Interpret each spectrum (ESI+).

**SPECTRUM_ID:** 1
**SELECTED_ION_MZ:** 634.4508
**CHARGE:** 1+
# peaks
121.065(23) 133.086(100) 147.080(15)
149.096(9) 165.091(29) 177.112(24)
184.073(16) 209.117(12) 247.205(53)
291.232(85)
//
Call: Nonoxynol-9, CCCCCCCCCc1ccc(OCCOCCOCCOCCOCCOCCOCCOCCOCCO)cc1 or a close isomer (C33H60O10, [M+NH4]+). Class: Phenol ethers. (p = 0.97). Eluted at 16.3 min.
Peaks: 291.232: C19H31O2+ | 247.205: C17H27O+ | 209.117: C12H17O3+ | 184.073: C9H12O4+• | 177.112: C8H17O4+ | 165.091: C10H13O2+ | 149.096: C10H13O+ | 147.080: C10H11O+ | 133.086: C6H13O3+ | 121.065: C8H9O+
Ranked candidates for C33H60O10 [M+NH4]+: Nonoxynol-9, CCCCCCCCCc1ccc(OCCOCCOCCOCCOCCOCCOCCOCCOCCO)cc1 36% | CCC(C)CCC(CC)c1ccc(OCCOCCOCCOCCOCCOCCOCCOCCOCCO)cc1 7% | CCC(C)CC(C)(CC)c1ccc(OCCOCCOCCOCCOCCOCCOCCOCCOCCO)cc1 6% | CCCCCCC(C)(C)c1ccc(OCCOCCOCCOCCOCCOCCOCCOCCOCCO)cc1 5% | other 46%

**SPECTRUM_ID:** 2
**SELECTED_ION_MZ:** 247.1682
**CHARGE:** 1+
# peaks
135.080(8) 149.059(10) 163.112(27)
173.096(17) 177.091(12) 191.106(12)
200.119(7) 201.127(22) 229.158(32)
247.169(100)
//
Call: Likely formula C16H22O2 ([M+H]+, ion C16H23O2+). (p = 0.94). Eluted at 12.8 min.
Peaks: 247.169: C16H23O2+ (precursor) | 229.158: C16H21O+ | 201.127: C14H17O+ | 200.119: C14H16O+• | 191.106: C12H15O2+ | 177.091: C11H13O2+ | 173.096: C12H13O+ | 163.112: C11H15O+ | 149.059: C9H9O2+ | 135.080: C9H11O+

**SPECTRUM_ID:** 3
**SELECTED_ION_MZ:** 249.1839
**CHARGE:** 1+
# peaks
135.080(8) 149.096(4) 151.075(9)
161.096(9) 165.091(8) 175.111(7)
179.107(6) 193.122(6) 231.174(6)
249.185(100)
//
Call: Likely formula C16H24O2 ([M+H]+, ion C16H25O2+). Class: Organooxygen compounds. (p = 0.95). Eluted at 12.8 min.
Peaks: 249.185: C16H25O2+ (precursor) | 231.174: C16H23O+ | 193.122: C12H17O2+ | 179.107: C11H15O2+ | 175.111: C12H15O+ | 165.091: C10H13O2+ | 161.096: C11H13O+ | 151.075: C9H11O2+ | 149.096: C10H13O+ | 135.080: C9H11O+

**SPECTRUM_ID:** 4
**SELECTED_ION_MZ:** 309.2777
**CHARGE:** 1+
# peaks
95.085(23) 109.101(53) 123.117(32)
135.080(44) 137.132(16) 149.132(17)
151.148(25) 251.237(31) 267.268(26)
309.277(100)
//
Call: Ion formula C20H37O2+; adduct and structure open. (p = 1.00). Eluted at 15.7 min.
Peaks: 309.277: C20H37O2+ (precursor) | 267.268: C18H35O+ | 251.237: C17H31O+ | 151.148: C11H19+ | 149.132: C11H17+ | 137.132: C10H17+ | 135.080: C9H11O+ | 123.117: C9H15+ | 109.101: C8H13+ | 95.085: C7H11+

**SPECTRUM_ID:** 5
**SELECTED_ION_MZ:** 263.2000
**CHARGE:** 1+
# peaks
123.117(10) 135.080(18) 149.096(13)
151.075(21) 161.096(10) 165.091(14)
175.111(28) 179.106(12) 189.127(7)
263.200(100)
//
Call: Ion formula C17H27O2+; adduct and structure open. (p = 0.99). Eluted at 16.3 min.
Peaks: 263.200: C17H27O2+ (precursor) | 189.127: C13H17O+ | 179.106: C11H15O2+ | 175.111: C12H15O+ | 165.091: C10H13O2+ | 161.096: C11H13O+ | 151.075: C9H11O2+ | 149.096: C10H13O+ | 135.080: C9H11O+ | 123.117: C9H15+

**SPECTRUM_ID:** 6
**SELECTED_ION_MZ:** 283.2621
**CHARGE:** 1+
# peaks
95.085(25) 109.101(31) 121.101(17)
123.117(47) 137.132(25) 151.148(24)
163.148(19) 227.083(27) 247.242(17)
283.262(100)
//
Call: Likely formula C18H34O2 ([M+H]+, ion C18H35O2+). (p = 0.91). Eluted at 15.3 min.
Peaks: 283.262: C18H35O2+ (precursor) | 247.242: C18H31+ | 151.148: C11H19+ | 137.132: C10H17+ | 123.117: C9H15+ | 121.101: C9H13+ | 109.101: C8H13+ | 95.085: C7H11+

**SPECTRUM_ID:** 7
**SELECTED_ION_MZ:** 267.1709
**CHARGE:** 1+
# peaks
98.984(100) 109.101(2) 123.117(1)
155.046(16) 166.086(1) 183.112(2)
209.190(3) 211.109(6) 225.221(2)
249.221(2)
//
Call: Tributyl phosphate, CCCCOP(=O)(OCCCC)OCCCC; C12H27O4P, [M+H]+. No standard was run. Class: Organic phosphoric acids and derivatives. (p = 0.91). Eluted at 13.2 min.
Peaks: 211.109: C8H20O4P+ (*OP(=O)(OCCCC)OCCCC) | 155.046: C4H12O4P+ | 98.984: H4O4P+
Ranked candidates for C12H27O4P [M+H]+: Tributyl phosphate, CCCCOP(=O)(OCCCC)OCCCC 91% | other 9%

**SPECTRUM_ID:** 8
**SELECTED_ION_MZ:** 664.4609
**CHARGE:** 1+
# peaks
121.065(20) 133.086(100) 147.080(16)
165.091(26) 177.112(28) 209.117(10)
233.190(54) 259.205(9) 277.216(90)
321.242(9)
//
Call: Likely formula C34H62O11 ([M+NH4]+, ion C34H66NO11+). Class: Benzene and substituted derivatives. (p = 0.97). Eluted at 13.2 min.
Peaks: 321.242: C20H33O3+ | 277.216: C18H29O2+ | 259.205: C18H27O+ | 233.190: C16H25O+ | 209.117: C12H17O3+ | 177.112: C8H17O4+ | 165.091: C10H13O2+ | 147.080: C10H11O+ | 133.086: C6H13O3+ | 121.065: C8H9O+
Ranked candidates for C34H62O11 [M+NH4]+: Oxtoxynol-10, CC(C)(C)CC(C)(C)c1ccc(OCCOCCOCCOCCOCCOCCOCCOCCOCCOCCO)cc1 47% | CCCCCCCCc1ccc(OCCOCCOCCOCCOCCOCCOCCOCCOCCOCCO)cc1 9% | CCCCCC(C)(C)c1ccc(OCCOCCOCCOCCOCCOCCOCCOCCOCCOCCO)cc1 3% | other 41%

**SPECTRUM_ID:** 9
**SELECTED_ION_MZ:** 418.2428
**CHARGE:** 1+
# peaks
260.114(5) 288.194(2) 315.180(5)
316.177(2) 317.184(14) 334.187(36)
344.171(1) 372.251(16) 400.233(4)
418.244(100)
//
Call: Likely formula C21H31N5O4 ([M+H]+, ion C21H32N5O4+). (p = 0.92). Eluted at 14.6 min.
Peaks: 418.244: C21H32N5O4+ (precursor) | 400.233: C21H30N5O3+ | 334.187: C16H24N5O3+ | 315.180: C17H23N4O2+ | 260.114: C12H14N5O2+

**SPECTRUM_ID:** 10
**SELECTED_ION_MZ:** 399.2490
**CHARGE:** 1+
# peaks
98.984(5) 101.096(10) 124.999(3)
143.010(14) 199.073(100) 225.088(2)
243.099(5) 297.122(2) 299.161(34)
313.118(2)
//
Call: [M+H]+ of Tri(butoxyethyl)phosphate (C18H39O7P); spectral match. CCCCOCCOP(=O)(OCCOCCCC)OCCOCCCC. Belongs to Organic acids and derivatives / Organic phosphoric acids and derivatives. Eluted at 13.2 min.
Peaks: 299.161: C12H28O6P+ (*OP(=O)(OCCOCCCC)OCCOCCCC) | 243.099: C8H20O6P+ | 225.088: C8H18O5P+ | 199.073: C6H16O5P+ | 143.010: C2H8O5P+ | 124.999: C2H6O4P+ | 101.096: C6H13O+ (*CCOCCCC) | 98.984: H4O4P+

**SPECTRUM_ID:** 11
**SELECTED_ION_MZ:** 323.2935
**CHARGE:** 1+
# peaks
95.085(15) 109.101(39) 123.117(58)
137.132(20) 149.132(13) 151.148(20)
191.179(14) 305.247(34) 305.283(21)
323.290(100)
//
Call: Ion formula C21H39O2+; adduct and structure open. (p = 0.99). Eluted at 15.7 min.
Peaks: 305.283: C21H37O+ | 191.179: C14H23+ | 151.148: C11H19+ | 149.132: C11H17+ | 137.132: C10H17+ | 123.117: C9H15+ | 109.101: C8H13+ | 95.085: C7H11+

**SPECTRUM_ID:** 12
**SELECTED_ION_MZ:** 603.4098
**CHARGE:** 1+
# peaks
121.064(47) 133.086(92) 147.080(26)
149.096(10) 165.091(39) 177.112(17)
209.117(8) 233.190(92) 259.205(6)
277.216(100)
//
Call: Level 3: related to the [M+H]+ ion of Nonoxynol-9, CCCCCCCCCc1ccc(OCCOCCOCCOCCOCCOCCOCCOCCOCCO)cc1, with -CH2 (-14.0157 Da). Ion C32H59O10+, neutral C32H58O10. Probably one CH2 fewer (demethylated form or lower homolog); the site is not known. The scaffold is a hypothesis. Eluted at 13.4 min.
Peaks: 277.216: C18H29O2+ | 233.190: C16H25O+ | 209.117: C12H17O3+ | 177.112: C8H17O4+ | 165.091: C10H13O2+ | 147.080: C10H11O+ | 133.086: C6H13O3+ | 121.064: C8H9O+

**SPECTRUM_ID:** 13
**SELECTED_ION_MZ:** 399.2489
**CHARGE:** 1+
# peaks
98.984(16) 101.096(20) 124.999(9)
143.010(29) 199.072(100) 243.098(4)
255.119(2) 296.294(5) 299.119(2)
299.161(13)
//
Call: [M+H]+ of C18H39O7P. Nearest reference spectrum Tri(butoxyethyl)phosphate, C(C)CCOCCOP(=O)(OCCOCCCC)OCCOCCCC; the fit is partial, so an isomer is as likely. Class: Organic phosphoric acids and derivatives. Eluted at 14.2 min.
Peaks: 299.161: C12H28O6P+ | 243.098: C8H20O6P+ | 199.072: C6H16O5P+ | 143.010: C2H8O5P+ | 124.999: C2H6O4P+

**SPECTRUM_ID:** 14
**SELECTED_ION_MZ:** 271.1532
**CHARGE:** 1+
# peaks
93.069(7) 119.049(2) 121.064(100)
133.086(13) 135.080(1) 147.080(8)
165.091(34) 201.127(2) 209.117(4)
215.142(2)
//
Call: Ion formula C14H23O5+; adduct and structure open. Class: Phenol ethers. (p = 1.00). Eluted at 14.8 min.
Peaks: 209.117: C12H17O3+ | 165.091: C10H13O2+ | 147.080: C10H11O+ | 133.086: C6H13O3+ | 121.064: C8H9O+ | 93.069: C7H9+

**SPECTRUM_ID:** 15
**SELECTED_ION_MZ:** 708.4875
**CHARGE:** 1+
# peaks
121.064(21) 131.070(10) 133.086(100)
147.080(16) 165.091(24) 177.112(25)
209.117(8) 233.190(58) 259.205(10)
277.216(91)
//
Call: Likely formula C36H66O12 ([M+NH4]+, ion C36H70NO12+). (p = 0.90). Eluted at 12.2 min.
Peaks: 277.216: C18H29O2+ | 259.205: C18H27O+ | 233.190: C16H25O+ | 209.117: C12H17O3+ | 177.112: C8H17O4+ | 165.091: C10H13O2+ | 147.080: C10H11O+ | 133.086: C6H13O3+ | 131.070: C6H11O3+ | 121.064: C8H9O+
Ranked candidates for C36H66O12 [M+NH4]+: Octoxynol-11, CC(C)(C)CC(C)(C)c1ccc(OCCOCCOCCOCCOCCOCCOCCOCCOCCOCCOCCO)cc1 44% | CCCCCCCCc1ccc(OCCOCCOCCOCCOCCOCCOCCOCCOCCOCCOCCO)cc1 20% | other 36%

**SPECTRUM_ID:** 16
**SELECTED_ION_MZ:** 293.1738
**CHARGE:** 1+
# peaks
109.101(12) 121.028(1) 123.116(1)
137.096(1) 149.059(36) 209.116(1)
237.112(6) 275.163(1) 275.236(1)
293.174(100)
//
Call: Ion formula C17H25O4+; adduct and structure open. (p = 1.00). Eluted at 12.4 min.
Peaks: 293.174: C17H25O4+ (precursor) | 237.112: C13H17O4+ | 149.059: C9H9O2+ | 109.101: C8H13+

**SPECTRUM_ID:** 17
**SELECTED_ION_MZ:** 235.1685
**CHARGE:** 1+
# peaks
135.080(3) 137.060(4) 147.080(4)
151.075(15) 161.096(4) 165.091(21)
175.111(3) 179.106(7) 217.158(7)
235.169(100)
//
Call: Likely formula C15H22O2 ([M+H]+, ion C15H23O2+). Class: Organooxygen compounds. (p = 0.97). Eluted at 14.3 min.
Peaks: 235.169: C15H23O2+ (precursor) | 217.158: C15H21O+ | 179.106: C11H15O2+ | 175.111: C12H15O+ | 165.091: C10H13O2+ | 161.096: C11H13O+ | 151.075: C9H11O2+ | 147.080: C10H11O+ | 137.060: C8H9O2+ | 135.080: C9H11O+

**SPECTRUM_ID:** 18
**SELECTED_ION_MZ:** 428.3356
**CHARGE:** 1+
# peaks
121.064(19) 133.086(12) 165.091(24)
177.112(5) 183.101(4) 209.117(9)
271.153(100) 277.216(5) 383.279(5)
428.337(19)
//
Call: Ion formula C24H46NO5+; adduct and structure open. Class: Benzene and substituted derivatives. (p = 0.98). Eluted at 14.9 min.
Peaks: 428.337: C24H46NO5+ (precursor) | 383.279: C22H39O5+ | 271.153: C14H23O5+ | 209.117: C12H17O3+ | 183.101: C10H15O3+ | 165.091: C10H13O2+ | 121.064: C8H9O+

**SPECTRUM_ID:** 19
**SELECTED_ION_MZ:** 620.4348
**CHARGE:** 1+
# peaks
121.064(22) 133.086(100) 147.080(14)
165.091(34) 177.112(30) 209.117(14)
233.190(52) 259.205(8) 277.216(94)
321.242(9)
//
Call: Likely formula C32H58O10 ([M+NH4]+, ion C32H62NO10+). Class: Benzene and substituted derivatives. (p = 1.00). Eluted at 13.3 min.
Peaks: 321.242: C20H33O3+ | 277.216: C18H29O2+ | 259.205: C18H27O+ | 233.190: C16H25O+ | 209.117: C12H17O3+ | 177.112: C8H17O4+ | 165.091: C10H13O2+ | 147.080: C10H11O+ | 133.086: C6H13O3+ | 121.064: C8H9O+
Ranked candidates for C32H58O10 [M+NH4]+: Igepal CA, CC(C)(C)CC(C)(C)c1ccc(OCCOCCOCCOCCOCCOCCOCCOCCOCCO)cc1 44% | CCCCCCCCc1ccc(OCCOCCOCCOCCOCCOCCOCCOCCOCCO)cc1 14% | other 42%

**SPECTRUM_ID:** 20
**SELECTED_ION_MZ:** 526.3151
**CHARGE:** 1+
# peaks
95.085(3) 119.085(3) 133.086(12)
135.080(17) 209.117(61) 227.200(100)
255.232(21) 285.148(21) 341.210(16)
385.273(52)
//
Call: Likely formula C31H40O6 ([M+NH4]+, ion C31H44NO6+). Class: Benzene and substituted derivatives. (p = 0.99). Eluted at 14.5 min.
Peaks: 385.273: C25H37O3+ | 341.210: C22H29O3+ | 285.148: C18H21O3+ | 255.232: C16H31O2+ | 227.200: C14H27O2+ | 209.117: C12H17O3+ | 135.080: C9H11O+

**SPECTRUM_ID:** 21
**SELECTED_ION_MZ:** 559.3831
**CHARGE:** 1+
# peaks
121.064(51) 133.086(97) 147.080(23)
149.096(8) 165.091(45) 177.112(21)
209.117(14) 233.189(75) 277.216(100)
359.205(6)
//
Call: Likely formula C30H54O9 ([M+H]+, ion C30H55O9+). (p = 0.95). Eluted at 13.1 min.
Peaks: 359.205: C18H31O7+ | 277.216: C18H29O2+ | 233.189: C16H25O+ | 209.117: C12H17O3+ | 177.112: C8H17O4+ | 165.091: C10H13O2+ | 149.096: C10H13O+ | 147.080: C10H11O+ | 133.086: C6H13O3+ | 121.064: C8H9O+
Ranked candidates for C30H54O9 [M+H]+: Anapoe-X-114, CC(C)(C)CC(C)(C)c1ccc(OCCOCCOCCOCCOCCOCCOCCOCCO)cc1 38% | CCCCCCCCc1ccc(OCCOCCOCCOCCOCCOCCOCCOCCO)cc1 15% | other 47%

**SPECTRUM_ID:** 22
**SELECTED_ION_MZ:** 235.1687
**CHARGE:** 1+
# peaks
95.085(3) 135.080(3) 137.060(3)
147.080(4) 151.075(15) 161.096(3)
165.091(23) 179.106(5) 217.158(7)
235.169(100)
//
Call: Likely formula C15H22O2 ([M+H]+, ion C15H23O2+). Class: Organooxygen compounds. (p = 0.98). Eluted at 15.2 min.
Peaks: 235.169: C15H23O2+ (precursor) | 217.158: C15H21O+ | 179.106: C11H15O2+ | 165.091: C10H13O2+ | 161.096: C11H13O+ | 151.075: C9H11O2+ | 147.080: C10H11O+ | 137.060: C8H9O2+ | 135.080: C9H11O+ | 95.085: C7H11+

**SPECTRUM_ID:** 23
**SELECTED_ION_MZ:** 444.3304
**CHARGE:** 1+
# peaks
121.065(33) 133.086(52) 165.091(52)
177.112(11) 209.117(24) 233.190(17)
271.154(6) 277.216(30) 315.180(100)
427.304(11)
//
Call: Ion formula C24H46NO6+; adduct and structure open. Class: Benzene and substituted derivatives. (p = 1.00). Eluted at 12.5 min.
Peaks: 427.304: C24H43O6+ | 315.180: C16H27O6+ | 271.154: C14H23O5+ | 233.190: C16H25O+ | 209.117: C12H17O3+ | 165.091: C10H13O2+ | 121.065: C8H9O+

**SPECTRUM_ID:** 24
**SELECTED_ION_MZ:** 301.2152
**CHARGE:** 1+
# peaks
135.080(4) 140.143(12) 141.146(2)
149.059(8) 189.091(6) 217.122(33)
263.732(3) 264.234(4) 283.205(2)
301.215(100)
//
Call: Likely formula C20H28O2 ([M+H]+, ion C20H29O2+). (p = 0.92). Eluted at 15.7 min.
Peaks: 301.215: C20H29O2+ (precursor) | 283.205: C20H27O+ | 217.122: C14H17O2+ | 189.091: C12H13O2+ | 149.059: C9H9O2+ | 135.080: C9H11O+

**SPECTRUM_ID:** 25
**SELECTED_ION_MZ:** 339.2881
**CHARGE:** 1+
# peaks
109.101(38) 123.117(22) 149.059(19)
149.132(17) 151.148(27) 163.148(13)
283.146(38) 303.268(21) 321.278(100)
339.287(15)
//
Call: Ion formula C21H39O3+; adduct and structure open. (p = 0.99). Eluted at 15.8 min.
Peaks: 339.287: C21H39O3+ (precursor) | 321.278: C21H37O2+ | 303.268: C21H35O+ | 163.148: C12H19+ | 151.148: C11H19+ | 149.132: C11H17+ | 123.117: C9H15+ | 109.101: C8H13+

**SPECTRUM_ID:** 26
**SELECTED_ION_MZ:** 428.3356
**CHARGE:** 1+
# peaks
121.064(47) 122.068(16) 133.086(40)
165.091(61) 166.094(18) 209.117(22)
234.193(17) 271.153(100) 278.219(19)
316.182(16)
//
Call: Likely formula C24H42O5 ([M+NH4]+, ion C24H46NO5+). (p = 0.93). Eluted at 13.5 min.
Peaks: 271.153: C14H23O5+ | 209.117: C12H17O3+ | 165.091: C10H13O2+ | 121.064: C8H9O+
Ranked candidates for C24H42O5 [M+NH4]+: CCOCCOCCOCCOCCOc1ccc(C(C)(C)CC(C)(C)C)cc1 30% | other 70%

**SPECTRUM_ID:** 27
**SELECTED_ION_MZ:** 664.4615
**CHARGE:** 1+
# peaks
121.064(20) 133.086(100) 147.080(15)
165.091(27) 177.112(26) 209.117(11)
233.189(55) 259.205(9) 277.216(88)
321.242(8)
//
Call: Likely formula C34H62O11 ([M+NH4]+, ion C34H66NO11+). Class: Benzene and substituted derivatives. (p = 0.97). Eluted at 12.2 min.
Peaks: 321.242: C20H33O3+ | 277.216: C18H29O2+ | 259.205: C18H27O+ | 233.189: C16H25O+ | 209.117: C12H17O3+ | 177.112: C8H17O4+ | 165.091: C10H13O2+ | 147.080: C10H11O+ | 133.086: C6H13O3+ | 121.064: C8H9O+
Ranked candidates for C34H62O11 [M+NH4]+: Oxtoxynol-10, CC(C)(C)CC(C)(C)c1ccc(OCCOCCOCCOCCOCCOCCOCCOCCOCCOCCO)cc1 47% | CCCCCCCCc1ccc(OCCOCCOCCOCCOCCOCCOCCOCCOCCOCCO)cc1 9% | CCCCCC(C)(C)c1ccc(OCCOCCOCCOCCOCCOCCOCCOCCOCCOCCO)cc1 3% | other 41%

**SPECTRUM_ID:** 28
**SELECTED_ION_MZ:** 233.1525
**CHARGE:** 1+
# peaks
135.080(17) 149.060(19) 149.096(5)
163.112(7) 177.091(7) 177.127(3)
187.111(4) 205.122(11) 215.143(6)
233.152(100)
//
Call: Ion formula C15H21O2+; adduct and structure open. (p = 1.00). Eluted at 12.4 min.
Peaks: 233.152: C15H21O2+ (precursor) | 215.143: C15H19O+ | 205.122: C13H17O2+ | 187.111: C13H15O+ | 177.127: C12H17O+ | 177.091: C11H13O2+ | 163.112: C11H15O+ | 149.096: C10H13O+ | 149.060: C9H9O2+ | 135.080: C9H11O+

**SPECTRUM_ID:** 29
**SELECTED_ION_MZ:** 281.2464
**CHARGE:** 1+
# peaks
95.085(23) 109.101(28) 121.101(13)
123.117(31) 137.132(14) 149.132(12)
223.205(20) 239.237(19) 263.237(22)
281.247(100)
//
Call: Ion formula C18H33O2+; adduct and structure open. (p = 1.00). Eluted at 15.5 min.
Peaks: 281.247: C18H33O2+ (precursor) | 263.237: C18H31O+ | 239.237: C16H31O+ | 223.205: C15H27O+ | 149.132: C11H17+ | 137.132: C10H17+ | 123.117: C9H15+ | 121.101: C9H13+ | 109.101: C8H13+ | 95.085: C7H11+

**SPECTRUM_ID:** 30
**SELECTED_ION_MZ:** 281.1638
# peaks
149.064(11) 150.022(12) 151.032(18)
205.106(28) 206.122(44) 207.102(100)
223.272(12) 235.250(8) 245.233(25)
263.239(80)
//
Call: Unassigned. Eluted at 14.0 min.

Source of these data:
Source: Homo sapiens
MS platform: LTQ Orbitrap Velos
Preparation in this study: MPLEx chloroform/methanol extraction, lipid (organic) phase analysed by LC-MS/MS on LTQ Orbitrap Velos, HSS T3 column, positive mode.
Run details: treatment: icMERS-CoV infection; method: lipidomics, positive mode, HSS T3 column, LTQ Orbitrap Velos; extract: MPLEx chloroform phase (lipids); material: primary human microvascular endothelial cells; time: 0 h
Study: Primary human microvascular endothelial cells lipidome response to an icMERS (GNPS)
Accession: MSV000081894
